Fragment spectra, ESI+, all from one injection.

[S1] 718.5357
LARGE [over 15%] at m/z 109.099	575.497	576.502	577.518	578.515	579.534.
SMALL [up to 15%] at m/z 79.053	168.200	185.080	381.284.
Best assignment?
Fragments are those of a phosphatidylethanolamine. Mass fits PE 34:1, C39H76NO8P, as [M+H]+. Only the total of carbons and double bonds is known. It comes off at 5.9 min.
Assigned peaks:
579.534 C37H71O4+
578.515 C36H68NO4+
577.518 C37H69O4+
185.080 C9H13O4+
79.053 C6H7+

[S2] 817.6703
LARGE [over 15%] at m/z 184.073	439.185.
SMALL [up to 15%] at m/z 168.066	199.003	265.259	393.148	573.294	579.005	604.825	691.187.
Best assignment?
No confident match or formula. It comes off at 6.2 min.

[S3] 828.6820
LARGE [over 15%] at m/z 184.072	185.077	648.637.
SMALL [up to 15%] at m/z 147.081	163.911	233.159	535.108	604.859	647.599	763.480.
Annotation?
Lipid: PC O-40:2 (C48H94NO7P, [M+H]+). It comes off at 6.6 min.
Assigned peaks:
648.637 C46H82N+
647.599 C42H79O4+
147.081 C10H11O+

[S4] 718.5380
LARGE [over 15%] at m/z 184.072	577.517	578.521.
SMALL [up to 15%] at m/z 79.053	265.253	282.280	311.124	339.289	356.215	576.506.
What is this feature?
The ion is C39H77NO8P+. Likely class: Glycerophospholipids. It comes off at 6.4 min.
Assigned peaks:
577.517 C37H69O4+
576.506 C33H71NO4P+
339.289 C21H39O3+
311.124 C12H24O7P+
282.280 C18H36NO+
265.253 C18H33O+
79.053 C6H7+

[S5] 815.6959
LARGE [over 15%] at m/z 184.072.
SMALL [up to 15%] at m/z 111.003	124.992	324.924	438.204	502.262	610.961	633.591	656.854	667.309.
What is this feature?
[M+H]+ of SM 42:1;O2, C47H95N2O6P (rule-based lipid annotation). It comes off at 6.3 min.

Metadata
Species named by the depositors: Homo sapiens
Mass spectrometer: maXis
Preparation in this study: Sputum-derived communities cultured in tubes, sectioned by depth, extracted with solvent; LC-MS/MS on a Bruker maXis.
Material: sputum culture section
Treatment: untreated
Title: 3D WinCF Tubes
